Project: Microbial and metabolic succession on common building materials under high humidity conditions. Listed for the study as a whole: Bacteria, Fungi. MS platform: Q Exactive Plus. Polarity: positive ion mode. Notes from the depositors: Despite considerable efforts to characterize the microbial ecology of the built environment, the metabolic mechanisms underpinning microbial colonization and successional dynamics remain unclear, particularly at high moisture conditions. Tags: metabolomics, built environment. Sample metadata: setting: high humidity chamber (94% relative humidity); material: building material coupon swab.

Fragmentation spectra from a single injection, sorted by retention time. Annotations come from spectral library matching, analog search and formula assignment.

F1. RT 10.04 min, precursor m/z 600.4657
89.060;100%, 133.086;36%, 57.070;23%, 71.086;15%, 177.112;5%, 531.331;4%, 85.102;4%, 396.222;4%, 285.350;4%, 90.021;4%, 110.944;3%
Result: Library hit: Polidocanol; C30H62O10; [M+NH4]+; CCCCCCCCCCCCOCCOCCOCCOCCOCCOCCOCCOCCOCCO. Chain, branch and double-bond positions are not determined. (Organooxygen compounds).
Assigned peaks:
m/z 57.070 C4H9+
m/z 71.086 C5H11+
m/z 85.102 C6H13+
m/z 89.060 C4H9O2+
m/z 133.086 C6H13O3+
m/z 177.112 C8H17O4+

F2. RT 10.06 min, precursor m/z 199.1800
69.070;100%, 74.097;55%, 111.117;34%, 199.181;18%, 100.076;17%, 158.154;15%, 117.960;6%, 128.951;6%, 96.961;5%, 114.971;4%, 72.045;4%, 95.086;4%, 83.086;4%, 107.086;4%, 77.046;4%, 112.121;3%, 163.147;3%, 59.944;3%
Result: Best ion formula, uncertain: C11H23N2O+. This ion alone may not settle the call. Confidence 0.82.
Assigned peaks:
m/z 69.070 C5H9+
m/z 72.045 C3H6NO+
m/z 74.097 C4H12N+
m/z 95.086 C7H11+
m/z 100.076 C5H10NO+ (loss of C6H13N)
m/z 111.117 C8H15+ (loss of C3H8N2O)
m/z 158.154 C9H20NO+ (loss of C2H3N)
m/z 199.181 precursor

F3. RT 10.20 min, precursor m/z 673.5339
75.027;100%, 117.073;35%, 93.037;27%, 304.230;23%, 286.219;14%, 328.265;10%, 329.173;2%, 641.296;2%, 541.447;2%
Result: No annotation.

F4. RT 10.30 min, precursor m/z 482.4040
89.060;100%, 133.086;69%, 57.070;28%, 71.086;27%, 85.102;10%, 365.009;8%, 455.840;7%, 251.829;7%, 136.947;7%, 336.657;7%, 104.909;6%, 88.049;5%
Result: Ion C25H56NO7+, likely [M+NH4]+ of C25H52O7; structure open. Class: Organooxygen compounds. Confidence 0.94.
Possible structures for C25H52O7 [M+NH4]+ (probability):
0.30 CCCCCCCCCCCCCOCCOCCOCCOCCOCCOCCO
0.11 CC(C)CCCCCCCCCCOCCOCCOCCOCCOCCOCCO
0.59 none of these
Assigned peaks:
m/z 57.070 C4H9+
m/z 71.086 C5H11+
m/z 85.102 C6H13+

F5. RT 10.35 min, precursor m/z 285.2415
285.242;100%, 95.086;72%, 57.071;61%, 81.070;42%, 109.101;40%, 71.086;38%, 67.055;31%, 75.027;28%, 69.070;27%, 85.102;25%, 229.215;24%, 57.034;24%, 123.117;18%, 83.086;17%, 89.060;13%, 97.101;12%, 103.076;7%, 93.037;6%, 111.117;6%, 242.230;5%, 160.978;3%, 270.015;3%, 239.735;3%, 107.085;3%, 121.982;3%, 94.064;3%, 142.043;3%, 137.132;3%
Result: Composition C17H33O3+; not identified further. Class: Glycerolipids. Confidence 1.00.
Assigned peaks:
m/z 57.034 C3H5O+
m/z 57.071 C4H9+
m/z 67.055 C5H7+
m/z 69.070 C5H9+
m/z 71.086 C5H11+
m/z 81.070 C6H9+
m/z 83.086 C6H11+
m/z 85.102 C6H13+
m/z 95.086 C7H11+
m/z 97.101 C7H13+
m/z 103.076 C5H11O2+
m/z 107.085 C8H11+
m/z 109.101 C8H13+
m/z 111.117 C8H15+
m/z 123.117 C9H15+
m/z 229.215 C14H29O2+ (loss of C3H4O)
m/z 285.242 precursor

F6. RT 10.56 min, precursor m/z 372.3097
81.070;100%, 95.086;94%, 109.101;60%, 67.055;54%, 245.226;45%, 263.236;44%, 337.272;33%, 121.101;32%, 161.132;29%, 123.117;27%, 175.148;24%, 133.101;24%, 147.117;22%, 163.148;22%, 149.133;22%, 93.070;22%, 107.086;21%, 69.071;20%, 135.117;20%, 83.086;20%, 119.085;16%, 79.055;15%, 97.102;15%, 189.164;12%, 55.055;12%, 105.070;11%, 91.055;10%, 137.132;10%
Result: MG 18:2, C21H38O4, [M+NH4]+ (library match). The chain is known only by its carbons and double bonds. Compound class: monoacylglycerol.
Assigned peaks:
m/z 79.055 C6H7+
m/z 81.070 C6H9+
m/z 83.086 C6H11+
m/z 91.055 C7H7+
m/z 93.070 C7H9+
m/z 95.086 C7H11+
m/z 97.102 C7H13+
m/z 105.070 C8H9+
m/z 107.086 C8H11+
m/z 109.101 C8H13+
m/z 119.085 C9H11+
m/z 121.101 C9H13+
m/z 123.117 C9H15+
m/z 133.101 C10H13+
m/z 135.117 C10H15+
m/z 137.132 C10H17+
m/z 147.117 C11H15+
m/z 149.133 C11H17+
m/z 161.132 C12H17+
m/z 163.148 C12H19+
m/z 175.148 C13H19+
m/z 189.164 C14H21+
m/z 245.226 C18H29+
m/z 263.236 C18H31O+
m/z 337.272 C21H37O3+ (loss of H2O + NH3)

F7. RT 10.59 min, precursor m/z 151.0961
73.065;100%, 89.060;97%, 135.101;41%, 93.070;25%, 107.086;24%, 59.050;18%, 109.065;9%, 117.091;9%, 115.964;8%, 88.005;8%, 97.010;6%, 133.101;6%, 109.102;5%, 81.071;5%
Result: Ion C6H15O4+, likely [M+H]+ of C6H14O4; structure open. Class: Organooxygen compounds. Confidence 0.96.
Possible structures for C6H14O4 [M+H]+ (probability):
0.20 Triethylene glycol, OCCOCCOCCO
0.13 1-ethoxy-2-(2-hydroperoxyethoxy)ethane, CCOCCOCCOO
0.67 none of these
Assigned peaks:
m/z 59.050 C3H7O+ (loss of C3H8O3)
m/z 73.065 C4H9O+ (loss of C2H6O3)
m/z 89.060 C4H9O2+ (loss of C2H6O2)

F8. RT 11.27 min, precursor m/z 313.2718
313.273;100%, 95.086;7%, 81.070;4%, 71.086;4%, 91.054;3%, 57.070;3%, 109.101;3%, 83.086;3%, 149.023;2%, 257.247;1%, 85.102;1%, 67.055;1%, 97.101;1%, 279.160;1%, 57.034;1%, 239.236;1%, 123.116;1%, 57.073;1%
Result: Composition C19H37O3+; not identified further. Class: Glycerolipids. Confidence 1.00.
Assigned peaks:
m/z 57.034 C3H5O+
m/z 57.070 C4H9+
m/z 67.055 C5H7+
m/z 71.086 C5H11+
m/z 81.070 C6H9+
m/z 83.086 C6H11+
m/z 85.102 C6H13+
m/z 91.054 C7H7+
m/z 95.086 C7H11+
m/z 97.101 C7H13+
m/z 109.101 C8H13+
m/z 123.116 C9H15+
m/z 239.236 C16H31O+ (loss of C3H6O2)
m/z 257.247 C16H33O2+ (loss of C3H4O)
m/z 313.273 precursor

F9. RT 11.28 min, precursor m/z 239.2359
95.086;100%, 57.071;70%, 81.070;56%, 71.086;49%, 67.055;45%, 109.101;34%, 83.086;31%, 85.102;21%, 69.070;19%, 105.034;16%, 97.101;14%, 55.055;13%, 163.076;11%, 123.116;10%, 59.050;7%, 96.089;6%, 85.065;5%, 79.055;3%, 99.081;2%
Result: Composition C16H31O+; not identified further. Class: Fatty Acyls. Confidence 1.00.
Assigned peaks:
m/z 55.055 C4H7+
m/z 57.071 C4H9+
m/z 59.050 C3H7O+
m/z 67.055 C5H7+
m/z 69.070 C5H9+
m/z 71.086 C5H11+
m/z 81.070 C6H9+
m/z 83.086 C6H11+
m/z 85.065 C5H9O+
m/z 85.102 C6H13+
m/z 95.086 C7H11+
m/z 97.101 C7H13+
m/z 109.101 C8H13+
m/z 123.116 C9H15+

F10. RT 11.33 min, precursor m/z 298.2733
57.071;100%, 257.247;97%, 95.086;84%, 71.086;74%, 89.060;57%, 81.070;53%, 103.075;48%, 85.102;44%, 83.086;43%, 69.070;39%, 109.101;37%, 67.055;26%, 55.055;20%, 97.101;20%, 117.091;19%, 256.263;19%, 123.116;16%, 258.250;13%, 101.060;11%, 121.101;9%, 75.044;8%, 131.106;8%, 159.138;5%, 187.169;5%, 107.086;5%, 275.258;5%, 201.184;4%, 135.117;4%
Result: Composition C18H36NO2+; not identified further. Confidence 1.00.
Assigned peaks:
m/z 55.055 C4H7+
m/z 57.071 C4H9+
m/z 67.055 C5H7+
m/z 69.070 C5H9+
m/z 71.086 C5H11+
m/z 75.044 C3H7O2+
m/z 81.070 C6H9+
m/z 83.086 C6H11+
m/z 85.102 C6H13+
m/z 95.086 C7H11+
m/z 97.101 C7H13+
m/z 101.060 C5H9O2+
m/z 103.075 C5H11O2+
m/z 107.086 C8H11+
m/z 109.101 C8H13+
m/z 117.091 C6H13O2+
m/z 121.101 C9H13+
m/z 123.116 C9H15+
m/z 131.106 C7H15O2+
m/z 135.117 C10H15+
m/z 159.138 C9H19O2+
m/z 187.169 C11H23O2+
m/z 201.184 C12H25O2+ (loss of C6H11N)
m/z 256.263 C16H34NO+ (loss of C2H2O)
m/z 257.247 C16H33O2+ (loss of C2H3N)

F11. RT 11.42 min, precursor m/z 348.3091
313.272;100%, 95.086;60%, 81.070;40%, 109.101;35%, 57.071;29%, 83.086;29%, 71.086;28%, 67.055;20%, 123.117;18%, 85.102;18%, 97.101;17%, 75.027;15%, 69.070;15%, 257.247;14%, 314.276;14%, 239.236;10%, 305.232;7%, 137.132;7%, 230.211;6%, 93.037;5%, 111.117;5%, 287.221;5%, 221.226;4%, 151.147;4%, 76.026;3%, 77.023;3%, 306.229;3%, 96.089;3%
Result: [M+NH4]+ of C19H38O4. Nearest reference: MG 16:0; the fit is partial. Compound class: monoacylglycerol.
Assigned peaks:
m/z 71.086 C5H11+
m/z 81.070 C6H9+
m/z 83.086 C6H11+
m/z 85.102 C6H13+
m/z 95.086 C7H11+
m/z 97.101 C7H13+
m/z 109.101 C8H13+
m/z 111.117 C8H15+
m/z 123.117 C9H15+
m/z 137.132 C10H17+
m/z 151.147 C11H19+
m/z 239.236 C16H31O+
m/z 257.247 C16H33O2+ (loss of C3H9NO2)
m/z 313.272 C19H37O3+ (loss of H2O + NH3)

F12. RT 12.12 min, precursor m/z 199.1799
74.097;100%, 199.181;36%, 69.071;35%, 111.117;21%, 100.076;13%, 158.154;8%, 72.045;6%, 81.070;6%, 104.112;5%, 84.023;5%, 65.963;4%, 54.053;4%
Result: Best ion formula, uncertain: C11H23N2O+. Confidence 0.81.
Possible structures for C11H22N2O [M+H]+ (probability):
0.14 N-(2,2,6,6-tetramethylpiperidin-4-yl)acetamide, CC(=O)NC1CC(C)(C)NC(C)(C)C1
0.05 3-cyclohexyl-1,1-diethylurea, CCN(CC)C(=O)NC1CCCCC1
0.81 none of these
Assigned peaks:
m/z 69.071 C5H9+
m/z 72.045 C3H6NO+
m/z 74.097 C4H12N+
m/z 81.070 C6H9+
m/z 100.076 C5H10NO+ (loss of C6H13N)
m/z 111.117 C8H15+ (loss of C3H8N2O)
m/z 158.154 C9H20NO+ (loss of C2H3N)
m/z 199.181 precursor

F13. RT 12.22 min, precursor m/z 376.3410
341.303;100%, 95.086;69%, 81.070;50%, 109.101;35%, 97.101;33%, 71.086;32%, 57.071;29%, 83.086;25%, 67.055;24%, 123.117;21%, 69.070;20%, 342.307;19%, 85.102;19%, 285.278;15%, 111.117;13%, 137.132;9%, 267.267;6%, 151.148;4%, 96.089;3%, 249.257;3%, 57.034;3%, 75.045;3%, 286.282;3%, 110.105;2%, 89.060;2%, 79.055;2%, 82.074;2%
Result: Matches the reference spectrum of MG 18:0: C21H42O4, ion [M+NH4]+. The spectrum gives chain length, not branching or attachment site. Compound class: monoacylglycerol.
Assigned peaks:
m/z 71.086 C5H11+
m/z 75.045 C3H7O2+
m/z 79.055 C6H7+
m/z 81.070 C6H9+
m/z 83.086 C6H11+
m/z 85.102 C6H13+
m/z 95.086 C7H11+
m/z 97.101 C7H13+
m/z 109.101 C8H13+
m/z 111.117 C8H15+
m/z 123.117 C9H15+
m/z 137.132 C10H17+
m/z 151.148 C11H19+
m/z 249.257 C18H33+
m/z 267.267 C18H35O+
m/z 285.278 C18H37O2+ (loss of C3H9NO2)
m/z 341.303 C21H41O3+ (loss of H2O + NH3)

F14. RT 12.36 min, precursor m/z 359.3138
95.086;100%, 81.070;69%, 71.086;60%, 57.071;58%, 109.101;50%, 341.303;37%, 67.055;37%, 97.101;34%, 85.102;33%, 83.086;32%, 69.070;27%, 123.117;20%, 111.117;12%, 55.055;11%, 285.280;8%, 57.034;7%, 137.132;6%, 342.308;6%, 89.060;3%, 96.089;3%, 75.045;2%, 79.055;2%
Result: [M+H]+ of MG 18:0, C21H42O4; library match, given at the level the spectrum supports. The spectrum gives chain length, not branching or attachment site. Belongs to monoacylglycerol.
Assigned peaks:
m/z 55.055 C4H7+
m/z 57.034 C3H5O+
m/z 57.071 C4H9+
m/z 67.055 C5H7+
m/z 69.070 C5H9+
m/z 71.086 C5H11+
m/z 75.045 C3H7O2+
m/z 81.070 C6H9+
m/z 83.086 C6H11+
m/z 85.102 C6H13+
m/z 95.086 C7H11+
m/z 97.101 C7H13+
m/z 109.101 C8H13+
m/z 111.117 C8H15+
m/z 123.117 C9H15+
m/z 137.132 C10H17+
m/z 285.280 C18H37O2+ (loss of C3H6O2)
m/z 341.303 C21H41O3+ (loss of H2O)

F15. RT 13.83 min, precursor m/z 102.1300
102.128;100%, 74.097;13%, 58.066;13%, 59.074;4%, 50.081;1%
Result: Ion C6H16N+, likely [M+H]+ of C6H15N; structure open. Class: Organonitrogen compounds. Confidence 0.90.
Possible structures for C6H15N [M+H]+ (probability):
0.32 Triethylamine, CCN(CC)CC
0.23 hexylamine, CCCCCCN
0.45 none of these
Assigned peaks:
m/z 58.066 C3H8N+ (loss of C3H8)
m/z 74.097 C4H12N+ (loss of C2H4)
m/z 102.128 precursor

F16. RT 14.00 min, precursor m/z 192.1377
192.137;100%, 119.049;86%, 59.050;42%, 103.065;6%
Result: Composition C12H18NO+; not identified further. Class: Benzene and substituted derivatives. Confidence 1.00.
Assigned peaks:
m/z 59.050 C3H7O+
m/z 119.049 C8H7O+ (loss of C4H11N)
m/z 192.137 precursor

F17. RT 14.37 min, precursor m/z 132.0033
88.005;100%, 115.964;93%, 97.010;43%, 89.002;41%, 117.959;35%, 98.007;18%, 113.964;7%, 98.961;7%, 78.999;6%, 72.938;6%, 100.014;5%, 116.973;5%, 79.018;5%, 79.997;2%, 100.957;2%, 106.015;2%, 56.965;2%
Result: No confident match or formula.

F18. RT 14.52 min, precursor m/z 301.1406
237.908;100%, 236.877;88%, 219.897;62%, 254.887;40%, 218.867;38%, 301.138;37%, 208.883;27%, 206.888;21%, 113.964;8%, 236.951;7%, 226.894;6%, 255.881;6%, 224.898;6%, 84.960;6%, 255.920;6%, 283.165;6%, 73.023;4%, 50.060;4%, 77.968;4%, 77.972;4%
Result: No annotation.

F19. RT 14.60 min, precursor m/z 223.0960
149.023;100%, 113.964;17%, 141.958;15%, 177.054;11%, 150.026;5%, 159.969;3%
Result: [M+H]+ of C12H14O4: Diethyl phthalate, CCOC(=O)c1ccccc1C(=O)OCC. Class: Benzene and substituted derivatives. Confidence 0.95.
Possible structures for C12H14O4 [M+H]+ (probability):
0.95 Diethyl phthalate, CCOC(=O)c1ccccc1C(=O)OCC
0.05 none of these
Assigned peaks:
m/z 149.023 C8H5O3+ (loss of C4H10O)
m/z 177.054 C10H9O3+ (loss of C2H6O)
